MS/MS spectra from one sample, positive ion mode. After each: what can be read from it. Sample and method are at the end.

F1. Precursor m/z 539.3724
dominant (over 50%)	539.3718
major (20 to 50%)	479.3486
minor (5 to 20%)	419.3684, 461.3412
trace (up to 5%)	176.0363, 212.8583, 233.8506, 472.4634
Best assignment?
Composition C32H52NaO5+; not identified further. It comes off at 19.4 min.
Peak assignments: m/z 419.3684 C31H47+; m/z 479.3486 C30H48NaO3+ (C2H4O2 lost); m/z 539.3718 precursor

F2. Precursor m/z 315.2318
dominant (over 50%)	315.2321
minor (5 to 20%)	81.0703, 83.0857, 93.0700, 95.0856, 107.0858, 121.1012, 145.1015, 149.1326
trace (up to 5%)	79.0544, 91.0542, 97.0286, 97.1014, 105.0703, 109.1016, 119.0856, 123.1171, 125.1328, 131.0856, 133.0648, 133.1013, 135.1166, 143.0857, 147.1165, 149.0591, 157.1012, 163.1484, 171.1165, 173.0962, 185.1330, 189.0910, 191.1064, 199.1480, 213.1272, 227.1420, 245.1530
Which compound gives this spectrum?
Composition C21H31O2+; not identified further. It comes off at 19.3 min.
Peak assignments: m/z 79.0544 C6H7+; m/z 81.0703 C6H9+; m/z 83.0857 C6H11+; m/z 91.0542 C7H7+; m/z 93.0700 C7H9+; m/z 95.0856 C7H11+; m/z 97.0286 C5H5O2+; m/z 97.1014 C7H13+; m/z 105.0703 C8H9+; m/z 107.0858 C8H11+; m/z 109.1016 C8H13+; m/z 119.0856 C9H11+; m/z 121.1012 C9H13+; m/z 123.1171 C9H15+; m/z 125.1328 C9H17+; m/z 131.0856 C10H11+; m/z 133.0648 C9H9O+; m/z 133.1013 C10H13+; m/z 135.1166 C10H15+; m/z 143.0857 C11H11+; m/z 145.1015 C11H13+; m/z 147.1165 C11H15+; m/z 149.0591 C9H9O2+; m/z 149.1326 C11H17+; m/z 157.1012 C12H13+; m/z 163.1484 C12H19+; m/z 171.1165 C13H15+; m/z 173.0962 C12H13O+; m/z 185.1330 C14H17+; m/z 189.0910 C12H13O2+; m/z 191.1064 C12H15O2+; m/z 199.1480 C15H19+; m/z 213.1272 C15H17O+; m/z 245.1530 C16H21O2+ (C5H10 lost); m/z 315.2321 precursor

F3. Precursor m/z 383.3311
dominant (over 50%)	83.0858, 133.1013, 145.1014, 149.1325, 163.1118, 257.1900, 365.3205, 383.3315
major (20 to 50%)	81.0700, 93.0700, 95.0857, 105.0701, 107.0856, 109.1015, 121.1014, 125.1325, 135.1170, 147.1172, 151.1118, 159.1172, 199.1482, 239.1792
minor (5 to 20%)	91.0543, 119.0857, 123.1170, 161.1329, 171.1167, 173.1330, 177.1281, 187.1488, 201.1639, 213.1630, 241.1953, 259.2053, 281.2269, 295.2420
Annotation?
Composition C27H43O+; not identified further. It comes off at 19.0 min.
Peak assignments: m/z 81.0700 C6H9+; m/z 83.0858 C6H11+; m/z 91.0543 C7H7+; m/z 93.0700 C7H9+; m/z 95.0857 C7H11+; m/z 105.0701 C8H9+; m/z 107.0856 C8H11+; m/z 109.1015 C8H13+; m/z 119.0857 C9H11+; m/z 121.1014 C9H13+; m/z 123.1170 C9H15+; m/z 125.1325 C9H17+; m/z 133.1013 C10H13+; m/z 135.1170 C10H15+; m/z 145.1014 C11H13+; m/z 147.1172 C11H15+; m/z 149.1325 C11H17+; m/z 151.1118 C10H15O+; m/z 159.1172 C12H15+; m/z 161.1329 C12H17+; m/z 163.1118 C11H15O+; m/z 171.1167 C13H15+; m/z 173.1330 C13H17+; m/z 177.1281 C12H17O+; m/z 187.1488 C14H19+; m/z 199.1482 C15H19+; m/z 201.1639 C15H21+; m/z 213.1630 C16H21+; m/z 239.1792 C18H23+; m/z 241.1953 C18H25+; m/z 257.1900 C18H25O+; m/z 259.2053 C18H27O+; m/z 281.2269 C21H29+; m/z 295.2420 C22H31+ (C5H12O lost); m/z 365.3205 C27H41+ (H2O lost); m/z 383.3315 precursor

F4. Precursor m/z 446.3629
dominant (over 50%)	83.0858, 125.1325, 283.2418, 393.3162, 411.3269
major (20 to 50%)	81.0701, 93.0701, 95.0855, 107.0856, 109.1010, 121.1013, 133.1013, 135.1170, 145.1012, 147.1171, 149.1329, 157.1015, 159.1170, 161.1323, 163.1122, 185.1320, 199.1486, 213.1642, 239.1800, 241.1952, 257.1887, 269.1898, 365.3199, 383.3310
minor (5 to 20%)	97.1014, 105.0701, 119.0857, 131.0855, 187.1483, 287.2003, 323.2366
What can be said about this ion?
Ion C28H48NO3+, likely [M+NH4]+ of C28H44O3; structure open. It comes off at 18.9 min.
Chance of each structure for C28H44O3 [M+NH4]+: Ergosterol peroxide, CC(C)C(C)C=CC(C)C1CCC2C1(C)CCC1C23C=CC2(CC(O)CCC12C)OO3, p=0.30; other, p=0.70
Peak assignments: m/z 81.0701 C6H9+; m/z 83.0858 C6H11+; m/z 93.0701 C7H9+; m/z 95.0855 C7H11+; m/z 97.1014 C7H13+; m/z 105.0701 C8H9+; m/z 107.0856 C8H11+; m/z 109.1010 C8H13+; m/z 119.0857 C9H11+; m/z 121.1013 C9H13+; m/z 125.1325 C9H17+; m/z 131.0855 C10H11+; m/z 133.1013 C10H13+; m/z 135.1170 C10H15+; m/z 145.1012 C11H13+; m/z 147.1171 C11H15+; m/z 149.1329 C11H17+; m/z 157.1015 C12H13+; m/z 159.1170 C12H15+; m/z 161.1323 C12H17+; m/z 163.1122 C11H15O+; m/z 185.1320 C14H17+; m/z 187.1483 C14H19+; m/z 199.1486 C15H19+; m/z 213.1642 C16H21+; m/z 239.1800 C18H23+; m/z 241.1952 C18H25+; m/z 283.2418 C21H31+; m/z 287.2003 C19H27O2+; m/z 365.3199 C27H41+ (CH7NO3 lost); m/z 383.3310 C27H43O+ (CH5NO2 lost); m/z 393.3162 C28H41O+ (2 H2O + NH3 lost); m/z 411.3269 C28H43O2+ (H2O + NH3 lost)

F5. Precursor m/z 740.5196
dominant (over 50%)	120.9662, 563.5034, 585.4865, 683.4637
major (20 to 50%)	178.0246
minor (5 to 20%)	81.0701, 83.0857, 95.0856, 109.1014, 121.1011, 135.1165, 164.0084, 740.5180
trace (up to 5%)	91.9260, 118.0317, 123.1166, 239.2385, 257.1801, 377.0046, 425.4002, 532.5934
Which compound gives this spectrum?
Ion C39H76NNaO8P+, likely [M+Na]+ of C39H76NO8P; structure open. Likely class: Glycerophospholipids. It comes off at 19.3 min.
Chance of each structure for C39H76NO8P [M+Na]+: CCCCCCCC=CCCCCCCCC(=O)OC(COC(=O)CCCCCCCCCCCCCCC)COP(=O)(O)OCCNC (in silico), p=0.08; CCCCCCC=CCCCCCCCCCC(=O)OCC(COP(=O)(O)OCCNC)OC(=O)CCCCCCCCCCCCCC, p=0.04; CCCCCCCC=CCCCCCCCC(=O)OCC(COP(=O)(O)OCCNC)OC(=O)CCCCCCCCCCCCCCC (in silico), p=0.03; other, p=0.85
Peak assignments: m/z 81.0701 C6H9+; m/z 83.0857 C6H11+; m/z 95.0856 C7H11+; m/z 109.1014 C8H13+; m/z 121.1011 C9H13+; m/z 135.1165 C10H15+; m/z 164.0084 C2H8NNaO4P+; m/z 178.0246 C3H10NNaO4P+; m/z 683.4637 C36H69NaO8P+ (C3H7N lost); m/z 740.5180 precursor

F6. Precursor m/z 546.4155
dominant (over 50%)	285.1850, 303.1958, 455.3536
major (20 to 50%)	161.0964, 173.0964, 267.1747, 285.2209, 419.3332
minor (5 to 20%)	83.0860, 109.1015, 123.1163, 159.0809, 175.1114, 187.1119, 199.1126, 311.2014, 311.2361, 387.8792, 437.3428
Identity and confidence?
Best ion formula, uncertain: C33H56NO5+. It comes off at 19.2 min.
Peak assignments: m/z 83.0860 C6H11+; m/z 109.1015 C8H13+; m/z 123.1163 C9H15+; m/z 159.0809 C11H11O+; m/z 161.0964 C11H13O+; m/z 173.0964 C12H13O+; m/z 175.1114 C12H15O+; m/z 187.1119 C13H15O+; m/z 199.1126 C14H15O+; m/z 267.1747 C19H23O+; m/z 285.1850 C19H25O2+; m/z 285.2209 C20H29O+; m/z 303.1958 C19H27O3+; m/z 311.2361 C22H31O+; m/z 419.3332 C30H43O+; m/z 437.3428 C30H45O2+; m/z 455.3536 C30H47O3+ (C3H9NO2 lost)

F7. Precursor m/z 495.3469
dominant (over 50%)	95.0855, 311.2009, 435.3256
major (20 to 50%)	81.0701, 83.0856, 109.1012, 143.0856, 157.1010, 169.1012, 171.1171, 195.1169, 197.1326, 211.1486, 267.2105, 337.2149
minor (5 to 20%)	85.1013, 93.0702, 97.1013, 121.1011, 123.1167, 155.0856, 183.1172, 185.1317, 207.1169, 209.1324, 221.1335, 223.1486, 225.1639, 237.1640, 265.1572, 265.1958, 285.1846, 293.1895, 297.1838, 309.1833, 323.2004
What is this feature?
Composition C32H47O4+; not identified further. It comes off at 19.4 min.
Chance of each structure for C32H48O5 [M+H-H2O]+: Ganoderic Acid X, CC(=O)OC1CC(C(C)CCC=C(C)C(=O)O)C2(C)CC=C3C(=CCC4C3(C)CCC(O)C4(C)C)C12C, p=0.09; Ganoderic acid Mf, CC(=O)OC1CCC2(C)C3=CCC4(C)C(C(C)CCC=C(C)C(=O)O)CC(O)C4(C)C3=CCC2C1(C)C, p=0.05; other, p=0.86
Peak assignments: m/z 81.0701 C6H9+; m/z 83.0856 C6H11+; m/z 85.1013 C6H13+; m/z 93.0702 C7H9+; m/z 95.0855 C7H11+; m/z 97.1013 C7H13+; m/z 109.1012 C8H13+; m/z 121.1011 C9H13+; m/z 123.1167 C9H15+; m/z 143.0856 C11H11+; m/z 155.0856 C12H11+; m/z 157.1010 C12H13+; m/z 169.1012 C13H13+; m/z 171.1171 C13H15+; m/z 183.1172 C14H15+; m/z 185.1317 C14H17+; m/z 195.1169 C15H15+; m/z 197.1326 C15H17+; m/z 207.1169 C16H15+; m/z 209.1324 C16H17+; m/z 211.1486 C16H19+; m/z 221.1335 C17H17+; m/z 223.1486 C17H19+; m/z 225.1639 C17H21+; m/z 237.1640 C18H21+; m/z 265.1958 C20H25+; m/z 267.2105 C20H27+; m/z 285.1846 C19H25O2+; m/z 293.1895 C21H25O+; m/z 297.1838 C20H25O2+; m/z 311.2009 C21H27O2+; m/z 323.2004 C22H27O2+; m/z 435.3256 C30H43O2+ (C2H4O2 lost)

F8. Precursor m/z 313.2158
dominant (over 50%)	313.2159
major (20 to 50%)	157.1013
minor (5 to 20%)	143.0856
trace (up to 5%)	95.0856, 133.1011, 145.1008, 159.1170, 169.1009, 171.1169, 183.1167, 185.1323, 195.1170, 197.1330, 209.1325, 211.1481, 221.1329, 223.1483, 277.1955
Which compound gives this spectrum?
Composition C21H29O2+; not identified further. It comes off at 19.4 min.
Chance of each structure for C21H28O2 [M+H]+: Tibolone, C#CC1(O)CCC2C3C(C)CC4=C(CCC(=O)C4)C3CCC21C, p=0.24; C#CC1(O)CCC2C3CC=C4CC(O)C=CC4(C)C3CCC21C, p=0.18; CC(=O)C1CCC2c3cc4c(c(C)c3CCC12C)CC(O)CC4, p=0.04; other, p=0.54
Peak assignments: m/z 95.0856 C7H11+; m/z 143.0856 C11H11+; m/z 157.1013 C12H13+; m/z 159.1170 C12H15+; m/z 169.1009 C13H13+; m/z 171.1169 C13H15+; m/z 183.1167 C14H15+; m/z 195.1170 C15H15+; m/z 197.1330 C15H17+; m/z 211.1481 C16H19+; m/z 277.1955 C21H25+ (2 H2O lost); m/z 313.2159 precursor

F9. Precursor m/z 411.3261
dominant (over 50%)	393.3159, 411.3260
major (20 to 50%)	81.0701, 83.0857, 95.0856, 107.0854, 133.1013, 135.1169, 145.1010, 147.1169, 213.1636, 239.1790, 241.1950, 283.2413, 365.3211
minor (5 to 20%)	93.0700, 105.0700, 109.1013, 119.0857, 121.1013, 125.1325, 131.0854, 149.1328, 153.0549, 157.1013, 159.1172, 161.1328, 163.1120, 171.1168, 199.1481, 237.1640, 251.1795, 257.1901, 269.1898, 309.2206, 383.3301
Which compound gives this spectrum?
Composition C28H43O2+; not identified further. It comes off at 18.9 min.
Peak assignments: m/z 81.0701 C6H9+; m/z 83.0857 C6H11+; m/z 93.0700 C7H9+; m/z 95.0856 C7H11+; m/z 105.0700 C8H9+; m/z 107.0854 C8H11+; m/z 109.1013 C8H13+; m/z 119.0857 C9H11+; m/z 121.1013 C9H13+; m/z 125.1325 C9H17+; m/z 131.0854 C10H11+; m/z 133.1013 C10H13+; m/z 135.1169 C10H15+; m/z 145.1010 C11H13+; m/z 147.1169 C11H15+; m/z 149.1328 C11H17+; m/z 157.1013 C12H13+; m/z 159.1172 C12H15+; m/z 161.1328 C12H17+; m/z 163.1120 C11H15O+; m/z 171.1168 C13H15+; m/z 199.1481 C15H19+; m/z 213.1636 C16H21+; m/z 237.1640 C18H21+; m/z 239.1790 C18H23+; m/z 241.1950 C18H25+; m/z 251.1795 C19H23+; m/z 257.1901 C18H25O+; m/z 269.1898 C19H25O+; m/z 283.2413 C21H31+; m/z 309.2206 C22H29O+; m/z 365.3211 C27H41+ (CH2O2 lost); m/z 383.3301 C27H43O+ (CO lost); m/z 393.3159 C28H41O+ (H2O lost); m/z 411.3260 precursor

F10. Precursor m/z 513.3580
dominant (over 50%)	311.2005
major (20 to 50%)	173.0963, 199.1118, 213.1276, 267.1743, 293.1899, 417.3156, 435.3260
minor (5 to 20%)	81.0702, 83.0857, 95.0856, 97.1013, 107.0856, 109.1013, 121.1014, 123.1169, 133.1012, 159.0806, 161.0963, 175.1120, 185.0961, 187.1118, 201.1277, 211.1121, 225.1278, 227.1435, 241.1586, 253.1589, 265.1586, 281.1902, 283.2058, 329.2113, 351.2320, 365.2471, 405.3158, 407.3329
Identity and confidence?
Composition C32H49O5+; not identified further. It comes off at 18.9 min.
Peak assignments: m/z 81.0702 C6H9+; m/z 83.0857 C6H11+; m/z 95.0856 C7H11+; m/z 97.1013 C7H13+; m/z 107.0856 C8H11+; m/z 109.1013 C8H13+; m/z 121.1014 C9H13+; m/z 123.1169 C9H15+; m/z 133.1012 C10H13+; m/z 159.0806 C11H11O+; m/z 161.0963 C11H13O+; m/z 173.0963 C12H13O+; m/z 175.1120 C12H15O+; m/z 185.0961 C13H13O+; m/z 187.1118 C13H15O+; m/z 199.1118 C14H15O+; m/z 201.1277 C14H17O+; m/z 211.1121 C15H15O+; m/z 213.1276 C15H17O+; m/z 225.1278 C16H17O+; m/z 227.1435 C16H19O+; m/z 241.1586 C17H21O+; m/z 253.1589 C18H21O+; m/z 265.1586 C19H21O+; m/z 267.1743 C19H23O+; m/z 281.1902 C20H25O+; m/z 283.2058 C20H27O+; m/z 293.1899 C21H25O+; m/z 311.2005 C21H27O2+; m/z 329.2113 C21H29O3+; m/z 351.2320 C24H31O2+; m/z 365.2471 C25H33O2+; m/z 405.3158 C29H41O+; m/z 407.3329 C29H43O+; m/z 417.3156 C30H41O+ (C2H8O4 lost); m/z 435.3260 C30H43O2+ (C2H6O3 lost)

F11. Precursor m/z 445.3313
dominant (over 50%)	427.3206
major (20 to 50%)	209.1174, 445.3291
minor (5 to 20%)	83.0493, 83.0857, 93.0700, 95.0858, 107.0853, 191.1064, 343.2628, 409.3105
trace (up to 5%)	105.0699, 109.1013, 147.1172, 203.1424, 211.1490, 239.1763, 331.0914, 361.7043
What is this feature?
Composition C28H45O4+; not identified further. It comes off at 19.1 min.
Peak assignments: m/z 83.0493 C5H7O+; m/z 83.0857 C6H11+; m/z 93.0700 C7H9+; m/z 95.0858 C7H11+; m/z 107.0853 C8H11+; m/z 109.1013 C8H13+; m/z 147.1172 C11H15+; m/z 191.1064 C12H15O2+; m/z 209.1174 C12H17O3+; m/z 343.2628 C23H35O2+; m/z 409.3105 C28H41O2+ (2 H2O lost); m/z 427.3206 C28H43O3+ (H2O lost); m/z 445.3291 precursor

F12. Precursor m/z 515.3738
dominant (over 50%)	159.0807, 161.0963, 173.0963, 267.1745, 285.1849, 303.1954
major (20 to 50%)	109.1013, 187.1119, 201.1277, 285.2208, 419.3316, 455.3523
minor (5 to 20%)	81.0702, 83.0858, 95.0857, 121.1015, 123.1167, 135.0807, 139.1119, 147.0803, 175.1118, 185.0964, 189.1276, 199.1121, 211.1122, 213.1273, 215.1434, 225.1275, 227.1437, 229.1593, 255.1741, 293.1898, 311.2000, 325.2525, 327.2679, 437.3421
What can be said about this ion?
Composition C32H51O5+; not identified further. It comes off at 19.1 min.
Peak assignments: m/z 81.0702 C6H9+; m/z 83.0858 C6H11+; m/z 95.0857 C7H11+; m/z 109.1013 C8H13+; m/z 121.1015 C9H13+; m/z 123.1167 C9H15+; m/z 135.0807 C9H11O+; m/z 139.1119 C9H15O+; m/z 147.0803 C10H11O+; m/z 159.0807 C11H11O+; m/z 161.0963 C11H13O+; m/z 173.0963 C12H13O+; m/z 175.1118 C12H15O+; m/z 185.0964 C13H13O+; m/z 187.1119 C13H15O+; m/z 189.1276 C13H17O+; m/z 199.1121 C14H15O+; m/z 201.1277 C14H17O+; m/z 211.1122 C15H15O+; m/z 213.1273 C15H17O+; m/z 215.1434 C15H19O+; m/z 225.1275 C16H17O+; m/z 227.1437 C16H19O+; m/z 229.1593 C16H21O+; m/z 255.1741 C18H23O+; m/z 267.1745 C19H23O+; m/z 285.1849 C19H25O2+; m/z 285.2208 C20H29O+; m/z 303.1954 C19H27O3+; m/z 311.2000 C21H27O2+; m/z 325.2525 C23H33O+; m/z 327.2679 C23H35O+; m/z 419.3316 C30H43O+ (C2H8O4 lost); m/z 437.3421 C30H45O2+ (C2H6O3 lost); m/z 455.3523 C30H47O3+ (C2H4O2 lost)

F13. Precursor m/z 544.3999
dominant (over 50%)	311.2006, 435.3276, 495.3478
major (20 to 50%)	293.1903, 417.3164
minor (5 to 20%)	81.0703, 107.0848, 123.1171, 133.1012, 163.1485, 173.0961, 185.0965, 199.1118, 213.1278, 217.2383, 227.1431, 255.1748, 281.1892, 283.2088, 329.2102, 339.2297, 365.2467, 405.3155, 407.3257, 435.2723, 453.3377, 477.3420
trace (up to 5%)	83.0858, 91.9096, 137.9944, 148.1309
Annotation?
Ion C33H54NO5+, likely [M+NH4]+ of C33H50O5; structure open. It comes off at 18.9 min.
Peak assignments: m/z 81.0703 C6H9+; m/z 83.0858 C6H11+; m/z 107.0848 C8H11+; m/z 123.1171 C9H15+; m/z 133.1012 C10H13+; m/z 163.1485 C12H19+; m/z 173.0961 C12H13O+; m/z 185.0965 C13H13O+; m/z 199.1118 C14H15O+; m/z 213.1278 C15H17O+; m/z 227.1431 C16H19O+; m/z 255.1748 C18H23O+; m/z 281.1892 C20H25O+; m/z 293.1903 C21H25O+; m/z 311.2006 C21H27O2+; m/z 329.2102 C21H29O3+; m/z 417.3164 C30H41O+; m/z 435.3276 C30H43O2+; m/z 453.3377 C30H45O3+ (C3H9NO2 lost); m/z 495.3478 C32H47O4+ (CH7NO lost)

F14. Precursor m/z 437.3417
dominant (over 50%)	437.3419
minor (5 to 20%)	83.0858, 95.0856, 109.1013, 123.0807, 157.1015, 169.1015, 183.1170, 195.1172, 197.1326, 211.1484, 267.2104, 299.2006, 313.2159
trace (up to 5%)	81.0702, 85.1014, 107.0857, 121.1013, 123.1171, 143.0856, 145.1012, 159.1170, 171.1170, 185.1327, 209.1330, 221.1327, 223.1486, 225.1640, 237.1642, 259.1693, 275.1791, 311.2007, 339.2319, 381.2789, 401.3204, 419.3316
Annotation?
Composition C30H45O2+; not identified further. It comes off at 18.9 min.
Peak assignments: m/z 81.0702 C6H9+; m/z 83.0858 C6H11+; m/z 85.1014 C6H13+; m/z 95.0856 C7H11+; m/z 107.0857 C8H11+; m/z 109.1013 C8H13+; m/z 121.1013 C9H13+; m/z 123.0807 C8H11O+; m/z 123.1171 C9H15+; m/z 143.0856 C11H11+; m/z 145.1012 C11H13+; m/z 157.1015 C12H13+; m/z 159.1170 C12H15+; m/z 169.1015 C13H13+; m/z 171.1170 C13H15+; m/z 183.1170 C14H15+; m/z 185.1327 C14H17+; m/z 195.1172 C15H15+; m/z 197.1326 C15H17+; m/z 209.1330 C16H17+; m/z 211.1484 C16H19+; m/z 221.1327 C17H17+; m/z 223.1486 C17H19+; m/z 225.1640 C17H21+; m/z 237.1642 C18H21+; m/z 259.1693 C17H23O2+; m/z 267.2104 C20H27+; m/z 299.2006 C20H27O2+; m/z 311.2007 C21H27O2+; m/z 313.2159 C21H29O2+; m/z 339.2319 C23H31O2+ (C7H14 lost); m/z 381.2789 C26H37O2+ (C4H8 lost); m/z 401.3204 C30H41+ (2 H2O lost); m/z 419.3316 C30H43O+ (H2O lost); m/z 437.3419 precursor

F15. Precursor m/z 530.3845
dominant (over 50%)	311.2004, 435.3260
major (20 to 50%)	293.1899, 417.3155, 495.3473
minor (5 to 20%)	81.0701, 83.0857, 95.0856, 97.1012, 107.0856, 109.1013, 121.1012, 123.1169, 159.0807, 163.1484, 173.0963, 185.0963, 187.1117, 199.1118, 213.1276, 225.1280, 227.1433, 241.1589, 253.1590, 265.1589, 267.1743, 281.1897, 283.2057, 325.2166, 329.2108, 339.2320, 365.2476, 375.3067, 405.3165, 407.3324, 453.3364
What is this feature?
Ion C32H52NO5+, likely [M+NH4]+ of C32H48O5; structure open. It comes off at 18.9 min.
Peak assignments: m/z 81.0701 C6H9+; m/z 83.0857 C6H11+; m/z 95.0856 C7H11+; m/z 97.1012 C7H13+; m/z 107.0856 C8H11+; m/z 109.1013 C8H13+; m/z 121.1012 C9H13+; m/z 123.1169 C9H15+; m/z 159.0807 C11H11O+; m/z 163.1484 C12H19+; m/z 173.0963 C12H13O+; m/z 185.0963 C13H13O+; m/z 187.1117 C13H15O+; m/z 199.1118 C14H15O+; m/z 213.1276 C15H17O+; m/z 225.1280 C16H17O+; m/z 227.1433 C16H19O+; m/z 241.1589 C17H21O+; m/z 253.1590 C18H21O+; m/z 265.1589 C19H21O+; m/z 267.1743 C19H23O+; m/z 281.1897 C20H25O+; m/z 283.2057 C20H27O+; m/z 311.2004 C21H27O2+; m/z 325.2166 C22H29O2+; m/z 329.2108 C21H29O3+; m/z 339.2320 C23H31O2+; m/z 405.3165 C29H41O+; m/z 407.3324 C29H43O+; m/z 417.3155 C30H41O+; m/z 435.3260 C30H43O2+ (C2H9NO3 lost); m/z 453.3364 C30H45O3+ (C2H7NO2 lost); m/z 495.3473 C32H47O4+ (H2O + NH3 lost)

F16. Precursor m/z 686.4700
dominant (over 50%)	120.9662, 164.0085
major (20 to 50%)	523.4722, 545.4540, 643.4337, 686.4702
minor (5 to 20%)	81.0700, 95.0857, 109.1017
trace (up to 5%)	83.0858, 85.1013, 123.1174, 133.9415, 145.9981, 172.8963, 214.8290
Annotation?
Ion C35H70NNaO8P+, likely [M+Na]+ of C35H70NO8P; structure open. Likely class: Glycerophospholipids. It comes off at 19.3 min.
Peak assignments: m/z 81.0700 C6H9+; m/z 85.1013 C6H13+; m/z 95.0857 C7H11+; m/z 109.1017 C8H13+; m/z 164.0085 C2H8NNaO4P+; m/z 545.4540 C33H62NaO4+; m/z 643.4337 C33H65NaO8P+ (C2H5N lost); m/z 686.4702 precursor

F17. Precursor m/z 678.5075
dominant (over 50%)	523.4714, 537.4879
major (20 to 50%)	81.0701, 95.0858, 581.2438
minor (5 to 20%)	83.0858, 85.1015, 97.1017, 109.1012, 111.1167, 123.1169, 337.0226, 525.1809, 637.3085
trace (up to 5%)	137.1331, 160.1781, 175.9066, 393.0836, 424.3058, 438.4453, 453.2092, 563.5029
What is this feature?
phosphatidylethanolamine; PE 31:0; C36H72NO8P; [M+H]+. It comes off at 19.2 min.
Peak assignments: m/z 81.0701 C6H9+; m/z 83.0858 C6H11+; m/z 85.1015 C6H13+; m/z 95.0858 C7H11+; m/z 97.1017 C7H13+; m/z 109.1012 C8H13+; m/z 111.1167 C8H15+; m/z 123.1169 C9H15+; m/z 137.1331 C10H17+; m/z 523.4714 C33H63O4+; m/z 537.4879 C34H65O4+

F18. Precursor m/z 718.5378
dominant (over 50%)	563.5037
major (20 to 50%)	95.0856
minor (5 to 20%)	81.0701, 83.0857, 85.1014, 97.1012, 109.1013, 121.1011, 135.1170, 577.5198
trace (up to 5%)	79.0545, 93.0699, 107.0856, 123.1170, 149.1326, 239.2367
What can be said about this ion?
Composition C39H77NO8P+; not identified further. Likely class: Glycerophospholipids. It comes off at 19.3 min.
Peak assignments: m/z 81.0701 C6H9+; m/z 83.0857 C6H11+; m/z 85.1014 C6H13+; m/z 95.0856 C7H11+; m/z 97.1012 C7H13+; m/z 109.1013 C8H13+; m/z 121.1011 C9H13+; m/z 135.1170 C10H15+; m/z 563.5037 C36H67O4+; m/z 577.5198 C37H69O4+

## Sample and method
Sample origin: Fusarium culmorum
Acquired on: Q-Exactive
Preparation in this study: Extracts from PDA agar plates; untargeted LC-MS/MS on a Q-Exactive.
Medium: PDA agar
Treatment: monoculture
Project: Fusarium - Serratia Interaction
Tags: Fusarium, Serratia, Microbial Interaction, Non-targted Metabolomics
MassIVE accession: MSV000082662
